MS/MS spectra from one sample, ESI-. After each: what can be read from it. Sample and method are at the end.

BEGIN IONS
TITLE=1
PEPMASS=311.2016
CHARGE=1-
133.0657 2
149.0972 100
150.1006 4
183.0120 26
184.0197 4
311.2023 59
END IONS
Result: C21H27O2-; most likely C21H28O2 as [M-H]-. No structure assigned. Likely class: Benzene and substituted derivatives. Estimated probability 1.00. Collision energy 27.5.
Ranked candidates for C21H28O2 [M-H]-: 4-tert-butyl-2-[(5-tert-butyl-2-hydroxyphenyl)methyl]phenol, CC(C)(C)c1ccc(O)c(Cc2cc(C(C)(C)C)ccc2O)c1 0.13; Cc1ccc(C(C)C)c(O)c1Cc1c(C)ccc(C(C)C)c1O 0.09; 2-tert-butyl-6-[(3-tert-butyl-2-hydroxyphenyl)methyl]phenol, CC(C)(C)c1cccc(Cc2cccc(C(C)(C)C)c2O)c1O 0.05; 4-butan-2-yl-2-[(5-butan-2-yl-2-hydroxyphenyl)methyl]phenol, CCC(C)c1ccc(O)c(Cc2cc(C(C)CC)ccc2O)c1 0.04; Cc1cc(Cc2cc(C)c(C(C)C)cc2O)c(O)cc1C(C)C 0.03; other 0.66

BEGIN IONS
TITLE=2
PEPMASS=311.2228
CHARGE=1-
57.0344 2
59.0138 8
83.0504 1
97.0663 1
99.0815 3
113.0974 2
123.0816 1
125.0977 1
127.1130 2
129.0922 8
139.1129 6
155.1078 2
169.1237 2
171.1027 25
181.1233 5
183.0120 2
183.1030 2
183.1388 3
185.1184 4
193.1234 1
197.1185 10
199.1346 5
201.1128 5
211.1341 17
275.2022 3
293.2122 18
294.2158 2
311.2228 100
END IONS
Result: The ion is C18H31O4-. Estimated probability 1.00. Collision energy 27.5.

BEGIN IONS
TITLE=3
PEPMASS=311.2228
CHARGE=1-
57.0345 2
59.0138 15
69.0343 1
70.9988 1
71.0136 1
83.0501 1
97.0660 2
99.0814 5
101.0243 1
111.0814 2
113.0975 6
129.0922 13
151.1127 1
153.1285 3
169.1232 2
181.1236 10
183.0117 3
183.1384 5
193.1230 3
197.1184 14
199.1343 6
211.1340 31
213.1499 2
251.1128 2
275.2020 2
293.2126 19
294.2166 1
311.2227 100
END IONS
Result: The ion is C18H31O4-. Estimated probability 1.00. Collision energy 27.5.

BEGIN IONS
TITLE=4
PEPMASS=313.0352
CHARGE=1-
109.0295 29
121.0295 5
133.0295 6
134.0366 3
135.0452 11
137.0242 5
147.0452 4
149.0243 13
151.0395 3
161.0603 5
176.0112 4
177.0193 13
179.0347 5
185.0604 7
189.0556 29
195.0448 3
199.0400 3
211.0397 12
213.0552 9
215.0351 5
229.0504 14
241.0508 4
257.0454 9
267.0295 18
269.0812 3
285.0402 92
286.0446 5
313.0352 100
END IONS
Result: The ion is C16H9O7-. Estimated probability 0.99. Collision energy 27.5.

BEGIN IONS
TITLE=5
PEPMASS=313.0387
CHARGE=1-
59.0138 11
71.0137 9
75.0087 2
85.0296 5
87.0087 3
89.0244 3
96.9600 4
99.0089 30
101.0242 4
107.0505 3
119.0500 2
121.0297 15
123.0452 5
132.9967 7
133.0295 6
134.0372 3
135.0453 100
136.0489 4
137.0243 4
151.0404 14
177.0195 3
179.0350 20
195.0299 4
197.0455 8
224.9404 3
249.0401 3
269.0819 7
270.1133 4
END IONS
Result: Tentative composition C13H13O7S-. Estimated probability 0.79. Collision energy 27.5.

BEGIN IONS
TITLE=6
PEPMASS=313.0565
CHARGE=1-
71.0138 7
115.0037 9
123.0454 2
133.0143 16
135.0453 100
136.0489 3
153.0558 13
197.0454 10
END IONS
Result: C13H13O9-; most likely C13H14O9 as [M-H]-. No structure assigned. Estimated probability 1.00. Collision energy 27.5.

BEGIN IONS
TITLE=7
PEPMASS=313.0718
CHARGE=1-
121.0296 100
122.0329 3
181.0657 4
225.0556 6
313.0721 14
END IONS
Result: C17H13O6-; most likely C17H14O6 as [M-H]-. No structure assigned. Estimated probability 0.98. Collision energy 27.5.

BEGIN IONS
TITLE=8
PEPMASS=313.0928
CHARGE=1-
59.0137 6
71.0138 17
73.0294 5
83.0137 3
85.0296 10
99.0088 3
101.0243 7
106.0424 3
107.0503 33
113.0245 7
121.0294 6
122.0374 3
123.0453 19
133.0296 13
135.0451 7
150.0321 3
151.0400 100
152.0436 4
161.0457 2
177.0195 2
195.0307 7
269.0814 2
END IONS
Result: C14H17O8-; most likely C14H18O8 as [M-H]-. No structure assigned. Likely class: Organooxygen compounds. Estimated probability 0.98. Collision energy 27.5.

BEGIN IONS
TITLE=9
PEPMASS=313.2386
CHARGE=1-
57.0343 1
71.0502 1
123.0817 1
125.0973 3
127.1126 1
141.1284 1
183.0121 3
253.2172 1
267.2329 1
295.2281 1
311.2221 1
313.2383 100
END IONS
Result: The ion is C18H33O4-. Likely class: Fatty Acyls. Estimated probability 1.00. Collision energy 27.5.

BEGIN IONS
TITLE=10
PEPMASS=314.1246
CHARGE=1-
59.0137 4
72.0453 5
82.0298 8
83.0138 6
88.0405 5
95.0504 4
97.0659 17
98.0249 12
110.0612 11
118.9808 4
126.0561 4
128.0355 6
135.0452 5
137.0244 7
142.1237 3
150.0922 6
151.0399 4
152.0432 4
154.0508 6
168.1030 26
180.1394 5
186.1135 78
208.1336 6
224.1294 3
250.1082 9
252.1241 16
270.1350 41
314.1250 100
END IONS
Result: C14H20NO7-; most likely C14H21NO7 as [M-H]-. No structure assigned. Estimated probability 0.98. Collision energy 27.5.

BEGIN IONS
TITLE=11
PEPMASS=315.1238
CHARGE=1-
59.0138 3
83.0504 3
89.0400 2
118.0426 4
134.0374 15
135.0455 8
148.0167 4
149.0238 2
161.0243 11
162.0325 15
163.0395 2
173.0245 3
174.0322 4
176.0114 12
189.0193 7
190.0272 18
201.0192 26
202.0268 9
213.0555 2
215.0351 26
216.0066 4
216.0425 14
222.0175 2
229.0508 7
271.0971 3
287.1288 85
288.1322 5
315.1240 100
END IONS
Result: C18H19O5-; most likely C18H20O5 as [M-H]-. No structure assigned. Estimated probability 0.99. Collision energy 27.5.

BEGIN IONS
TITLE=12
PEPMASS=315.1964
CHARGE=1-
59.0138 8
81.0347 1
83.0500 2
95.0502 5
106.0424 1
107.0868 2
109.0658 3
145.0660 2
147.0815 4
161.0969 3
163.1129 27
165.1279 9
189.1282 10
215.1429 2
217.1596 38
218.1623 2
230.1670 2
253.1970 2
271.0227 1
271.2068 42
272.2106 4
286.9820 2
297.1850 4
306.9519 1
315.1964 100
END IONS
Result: C20H27O3-; most likely C20H28O3 as [M-H]-. No structure assigned. Estimated probability 0.99. Collision energy 27.5.
Ranked candidates for C20H28O3 [M-H]-: 15-deoxy-PGJ2, CCCCCC=CC=C1C(=O)C=CC1CC=CCCCC(=O)O 0.15; CCC=CCC1C(=O)C=CC1CC=CCC=CCCCC(=O)O 0.10; other 0.75

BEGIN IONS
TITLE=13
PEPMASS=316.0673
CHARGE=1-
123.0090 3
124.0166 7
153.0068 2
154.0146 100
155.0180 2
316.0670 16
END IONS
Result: C12H14NO9-; most likely C12H15NO9 as [M-H]-. No structure assigned. Likely class: Organooxygen compounds. Estimated probability 1.00. Collision energy 27.5.
Ranked candidates for C12H15NO9 [M-H]-: O=[N+]([O-])c1ccc(O)c(OC2OC(CO)C(O)C(O)C2O)c1 (in silico) 0.07; O=[N+]([O-])c1ccc(OC2OC(CO)C(O)C(O)C2O)c(O)c1 (in silico) 0.06; other 0.87

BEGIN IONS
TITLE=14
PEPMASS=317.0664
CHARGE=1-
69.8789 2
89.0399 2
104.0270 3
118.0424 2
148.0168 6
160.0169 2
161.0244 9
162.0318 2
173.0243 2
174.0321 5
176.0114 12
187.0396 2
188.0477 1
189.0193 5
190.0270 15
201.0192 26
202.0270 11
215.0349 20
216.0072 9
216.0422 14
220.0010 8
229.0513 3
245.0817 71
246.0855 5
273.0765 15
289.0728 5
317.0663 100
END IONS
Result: C16H13O7-; most likely C16H14O7 as [M-H]-. No structure assigned. Estimated probability 1.00. Collision energy 27.5.

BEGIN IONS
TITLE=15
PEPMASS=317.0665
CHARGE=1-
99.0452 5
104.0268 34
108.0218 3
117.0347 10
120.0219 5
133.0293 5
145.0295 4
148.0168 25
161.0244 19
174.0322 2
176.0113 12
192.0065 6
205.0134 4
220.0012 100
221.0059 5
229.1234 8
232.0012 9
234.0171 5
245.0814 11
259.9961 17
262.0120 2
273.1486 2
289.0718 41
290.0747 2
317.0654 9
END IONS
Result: C16H13O7-; most likely C16H14O7 as [M-H]-. No structure assigned. Estimated probability 0.83. Collision energy 27.5.

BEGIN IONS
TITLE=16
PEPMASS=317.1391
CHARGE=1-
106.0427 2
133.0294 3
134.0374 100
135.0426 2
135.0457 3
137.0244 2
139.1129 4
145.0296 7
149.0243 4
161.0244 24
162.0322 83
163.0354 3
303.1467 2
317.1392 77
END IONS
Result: Tentative composition C18H21O5-. Estimated probability 0.86. Collision energy 27.5.

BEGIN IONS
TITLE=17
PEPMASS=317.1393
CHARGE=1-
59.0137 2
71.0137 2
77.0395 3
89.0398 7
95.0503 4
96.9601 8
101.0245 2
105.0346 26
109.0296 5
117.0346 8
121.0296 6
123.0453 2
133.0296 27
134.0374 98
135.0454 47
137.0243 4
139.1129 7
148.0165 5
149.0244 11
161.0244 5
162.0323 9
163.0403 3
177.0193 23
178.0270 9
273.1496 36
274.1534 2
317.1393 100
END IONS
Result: C18H21O5-; most likely C18H22O5 as [M-H]-. No structure assigned. Estimated probability 0.99. Collision energy 27.5.
Ranked candidates for C18H22O5 [M-H]-: CC1CCCCCC=CC(=O)Cc2c(O)ccc(O)c2C(=O)O1 0.11; CCCCCC=CC1OC1C=Cc1c(O)ccc(O)c1C(=O)O (in silico) 0.05; other 0.84

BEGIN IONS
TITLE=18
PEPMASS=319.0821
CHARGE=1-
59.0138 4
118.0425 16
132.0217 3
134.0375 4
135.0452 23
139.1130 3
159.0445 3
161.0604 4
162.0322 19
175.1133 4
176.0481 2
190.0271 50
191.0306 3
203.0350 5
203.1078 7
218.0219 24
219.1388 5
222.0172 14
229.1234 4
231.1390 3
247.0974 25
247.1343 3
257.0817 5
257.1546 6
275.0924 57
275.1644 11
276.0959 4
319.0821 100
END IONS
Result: C16H15O7-; most likely C16H16O7 as [M-H]-. No structure assigned. Estimated probability 0.97. Collision energy 27.5.

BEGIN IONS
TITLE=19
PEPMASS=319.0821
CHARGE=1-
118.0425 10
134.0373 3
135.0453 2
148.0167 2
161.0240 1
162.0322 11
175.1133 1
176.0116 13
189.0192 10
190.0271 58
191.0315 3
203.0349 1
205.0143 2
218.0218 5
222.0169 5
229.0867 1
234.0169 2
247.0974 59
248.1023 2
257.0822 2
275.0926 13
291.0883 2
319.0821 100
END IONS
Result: C16H15O7-; most likely C16H16O7 as [M-H]-. No structure assigned. Estimated probability 0.97. Collision energy 27.5.

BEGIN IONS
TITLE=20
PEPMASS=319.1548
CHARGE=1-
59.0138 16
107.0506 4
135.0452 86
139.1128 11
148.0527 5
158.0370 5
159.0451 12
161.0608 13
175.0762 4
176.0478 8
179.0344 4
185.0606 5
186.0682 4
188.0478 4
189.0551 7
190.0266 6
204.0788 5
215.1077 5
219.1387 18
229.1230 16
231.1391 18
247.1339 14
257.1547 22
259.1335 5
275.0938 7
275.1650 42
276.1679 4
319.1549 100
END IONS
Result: C18H23O5-; most likely C18H24O5 as [M-H]-. No structure assigned. Estimated probability 0.98. Collision energy 27.5.

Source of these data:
Source given for the study: Adiantum capillus-veneris
Acquired on: Q Exactive
Data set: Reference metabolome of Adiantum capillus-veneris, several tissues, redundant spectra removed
